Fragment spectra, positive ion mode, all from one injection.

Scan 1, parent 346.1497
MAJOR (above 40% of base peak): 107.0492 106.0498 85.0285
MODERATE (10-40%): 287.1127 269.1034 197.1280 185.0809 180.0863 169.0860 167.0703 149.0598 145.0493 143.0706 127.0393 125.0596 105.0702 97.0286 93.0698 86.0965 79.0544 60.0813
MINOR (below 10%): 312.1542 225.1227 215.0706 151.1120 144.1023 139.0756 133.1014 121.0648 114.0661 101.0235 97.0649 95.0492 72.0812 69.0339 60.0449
Ion formula C15H24NO8+; adduct and structure open. tR 71 s.

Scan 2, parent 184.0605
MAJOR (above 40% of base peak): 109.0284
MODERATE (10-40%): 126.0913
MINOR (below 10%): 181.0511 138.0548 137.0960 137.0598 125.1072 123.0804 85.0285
Assigned ions: 138.0548 C7H8NO2+, 109.0284 C6H5O2+, 85.0285 C4H5O2+. Ion formula C8H10NO4+; adduct and structure open. Class: Carboxylic acids and derivatives. tR 72 s.

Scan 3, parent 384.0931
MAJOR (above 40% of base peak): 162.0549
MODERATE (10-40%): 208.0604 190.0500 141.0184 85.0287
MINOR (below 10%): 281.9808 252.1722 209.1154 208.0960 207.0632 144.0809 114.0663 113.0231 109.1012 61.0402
C16H18NO10+; most likely C16H17NO10 as [M+H]+. No structure assigned. Class: Organooxygen compounds. tR 74 s.

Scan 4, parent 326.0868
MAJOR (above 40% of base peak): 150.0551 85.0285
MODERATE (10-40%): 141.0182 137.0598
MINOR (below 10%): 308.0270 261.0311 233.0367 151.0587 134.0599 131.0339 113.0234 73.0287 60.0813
C14H16NO8+; most likely C14H15NO8 as [M+H]+. No structure assigned. Class: Organooxygen compounds. tR 80 s.

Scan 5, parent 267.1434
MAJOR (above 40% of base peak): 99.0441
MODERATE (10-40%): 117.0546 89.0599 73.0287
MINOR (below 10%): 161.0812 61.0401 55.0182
C11H23O7+; most likely C11H22O7 as [M+H]+. No structure assigned. tR 80 s.
Chance of each structure for C11H22O7 [M+H]+: O=C(O)CCOCCOCCOCCOCCO (in silico) 0.04; O=C(CCO)OCCOCCOCCOCCO (in silico) 0.03; O=C(CCOCCO)OCCOCCOCCO (in silico) 0.03; something else 0.90

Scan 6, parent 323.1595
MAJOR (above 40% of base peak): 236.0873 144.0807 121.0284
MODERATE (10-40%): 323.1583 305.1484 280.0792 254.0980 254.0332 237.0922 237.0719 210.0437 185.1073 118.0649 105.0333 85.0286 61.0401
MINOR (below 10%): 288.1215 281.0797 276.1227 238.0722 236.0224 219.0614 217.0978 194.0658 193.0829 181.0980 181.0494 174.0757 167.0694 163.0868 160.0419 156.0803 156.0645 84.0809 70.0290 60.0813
Main product ions: 185.1073 C12H13N2+, 144.0807 C10H10N+, 121.0284 C7H5O2+. C16H23N2O5+; most likely C16H22N2O5 as [M+H]+. No structure assigned. tR 81 s.

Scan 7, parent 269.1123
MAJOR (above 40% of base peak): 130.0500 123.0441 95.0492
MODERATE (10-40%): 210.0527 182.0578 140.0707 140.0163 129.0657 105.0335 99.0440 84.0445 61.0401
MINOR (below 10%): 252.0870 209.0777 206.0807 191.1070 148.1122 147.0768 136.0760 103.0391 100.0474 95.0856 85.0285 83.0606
C12H17N2O5+; most likely C12H16N2O5 as [M+H]+. No structure assigned. Class: Carboxylic acids and derivatives. tR 83 s.

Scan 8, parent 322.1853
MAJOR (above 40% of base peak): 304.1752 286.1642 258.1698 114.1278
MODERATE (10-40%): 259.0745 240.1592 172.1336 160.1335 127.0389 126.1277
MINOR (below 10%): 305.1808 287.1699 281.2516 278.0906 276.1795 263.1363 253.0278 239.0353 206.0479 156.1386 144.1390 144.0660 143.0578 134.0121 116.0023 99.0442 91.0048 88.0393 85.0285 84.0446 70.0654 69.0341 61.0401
Assigned ions: 304.1752 C14H26NO6+, 286.1642 C14H24NO5+, 258.1698 C13H24NO4+, 114.1278 C7H16N+. C14H28NO7+; most likely C14H27NO7 as [M+H]+. No structure assigned. Class: Carboxylic acids and derivatives. tR 92 s.
Chance of each structure for C14H27NO7 [M+H]+: CCCCCCC(NCC1(O)OCC(O)C(O)C1O)C(=O)O (in silico) 0.14; CCCCCCC(NCC(=O)C(O)C(O)C(O)CO)C(=O)O (in silico) 0.05; something else 0.81

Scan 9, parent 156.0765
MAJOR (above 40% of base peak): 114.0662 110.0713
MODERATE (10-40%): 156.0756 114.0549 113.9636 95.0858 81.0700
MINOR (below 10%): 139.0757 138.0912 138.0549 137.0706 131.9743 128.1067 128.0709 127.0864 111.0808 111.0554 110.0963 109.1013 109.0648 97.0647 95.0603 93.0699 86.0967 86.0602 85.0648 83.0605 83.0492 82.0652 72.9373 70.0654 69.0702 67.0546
Fragments: 114.0662 C4H8N3O+, 114.0549 C5H8NO2+, 110.0713 C5H8N3+. C6H10N3O2+; most likely C6H9N3O2 as [M+H]+. No structure assigned. tR 94 s.
Chance of each structure for C6H9N3O2 [M+H]+: histidine, NC(Cc1c[nH]cn1)C(=O)O 0.48; something else 0.52

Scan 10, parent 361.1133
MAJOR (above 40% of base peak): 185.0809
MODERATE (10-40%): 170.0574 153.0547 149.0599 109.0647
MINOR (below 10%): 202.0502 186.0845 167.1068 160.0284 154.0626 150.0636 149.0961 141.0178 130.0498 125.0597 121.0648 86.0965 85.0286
C15H21O10+; most likely C15H20O10 as [M+H]+. No structure assigned. tR 107 s.

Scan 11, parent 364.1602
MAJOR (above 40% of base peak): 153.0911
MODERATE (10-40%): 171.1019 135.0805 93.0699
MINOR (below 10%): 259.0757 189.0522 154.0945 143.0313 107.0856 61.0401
C15H26NO9+; most likely C15H22O9 as [M+NH4]+. No structure assigned. tR 109 s.

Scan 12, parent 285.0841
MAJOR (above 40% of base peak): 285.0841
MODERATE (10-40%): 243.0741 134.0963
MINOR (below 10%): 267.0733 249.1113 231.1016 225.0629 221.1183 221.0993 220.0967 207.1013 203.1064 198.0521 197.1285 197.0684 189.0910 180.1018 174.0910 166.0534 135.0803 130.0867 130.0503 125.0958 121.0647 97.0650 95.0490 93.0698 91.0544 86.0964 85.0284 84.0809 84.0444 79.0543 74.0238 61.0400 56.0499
C13H14N2NaO4+; most likely C13H14N2O4 as [M+Na]+. No structure assigned. Class: Indoles and derivatives. Another ion of the same compound would help confirm this. tR 112 s.

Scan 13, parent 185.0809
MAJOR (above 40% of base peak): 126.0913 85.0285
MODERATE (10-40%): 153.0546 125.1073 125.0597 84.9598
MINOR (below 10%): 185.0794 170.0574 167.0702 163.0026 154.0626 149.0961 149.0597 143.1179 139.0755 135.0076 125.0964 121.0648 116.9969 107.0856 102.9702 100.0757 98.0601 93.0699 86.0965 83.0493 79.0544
Fragments: 125.0597 C7H9O2+, 85.0285 C4H5O2+. Ion formula C9H13O4+; adduct and structure open. tR 114 s.

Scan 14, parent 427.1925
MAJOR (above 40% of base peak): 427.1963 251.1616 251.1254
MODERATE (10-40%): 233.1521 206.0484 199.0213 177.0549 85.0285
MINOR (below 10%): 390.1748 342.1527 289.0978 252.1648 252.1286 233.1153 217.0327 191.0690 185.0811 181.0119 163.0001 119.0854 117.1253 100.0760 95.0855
C19H32NaO9+; most likely C19H32O9 as [M+Na]+. No structure assigned. tR 116 s.

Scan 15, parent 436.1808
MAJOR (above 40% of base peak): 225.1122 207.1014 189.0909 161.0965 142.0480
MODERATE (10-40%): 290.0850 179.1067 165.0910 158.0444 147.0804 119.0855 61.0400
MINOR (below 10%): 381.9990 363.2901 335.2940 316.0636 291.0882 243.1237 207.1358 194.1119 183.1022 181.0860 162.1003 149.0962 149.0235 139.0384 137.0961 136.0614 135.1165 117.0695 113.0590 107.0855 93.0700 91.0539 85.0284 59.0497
Ion formula C18H30NO11+; adduct and structure open. tR 118 s.

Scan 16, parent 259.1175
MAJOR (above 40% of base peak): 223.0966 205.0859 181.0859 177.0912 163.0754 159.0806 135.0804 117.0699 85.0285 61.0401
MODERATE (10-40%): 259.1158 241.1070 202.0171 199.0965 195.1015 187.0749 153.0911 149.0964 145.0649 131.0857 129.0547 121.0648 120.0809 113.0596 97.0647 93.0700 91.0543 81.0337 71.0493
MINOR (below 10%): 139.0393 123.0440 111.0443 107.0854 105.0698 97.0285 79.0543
Assigned ions: 181.0859 C10H13O3+, 163.0754 C10H11O2+, 85.0285 C4H5O2+. Best formula C12H18O6 as [M+H]+; not identified further. tR 121 s.

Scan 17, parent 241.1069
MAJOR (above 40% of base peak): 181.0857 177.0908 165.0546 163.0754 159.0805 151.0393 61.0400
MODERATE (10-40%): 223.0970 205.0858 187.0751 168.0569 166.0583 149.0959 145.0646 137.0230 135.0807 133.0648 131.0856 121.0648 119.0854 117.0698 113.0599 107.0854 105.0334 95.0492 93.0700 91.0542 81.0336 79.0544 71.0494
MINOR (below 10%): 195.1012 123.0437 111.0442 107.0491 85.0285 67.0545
Fragments: 181.0857 C10H13O3+, 177.0908 C11H13O2+, 165.0546 C9H9O3+, 163.0754 C10H11O2+, 159.0805 C11H11O+, 151.0393 C8H7O3+. Ion formula C12H17O5+; adduct and structure open. tR 122 s.

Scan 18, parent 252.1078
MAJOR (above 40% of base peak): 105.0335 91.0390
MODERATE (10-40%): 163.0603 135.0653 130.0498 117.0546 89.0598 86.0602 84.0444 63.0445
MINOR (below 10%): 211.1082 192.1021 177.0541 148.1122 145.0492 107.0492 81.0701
Ion formula C9H18NO7+; adduct and structure open. tR 122 s.

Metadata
Species: Homo sapiens
Mass spectrometer: Q Exactive
Method: C18 RP-UHPLC, positive mode, Q Exactive
Material: urine
Title: IIN - Seed Urine Data
Tags: Urine, Diabetes, Human
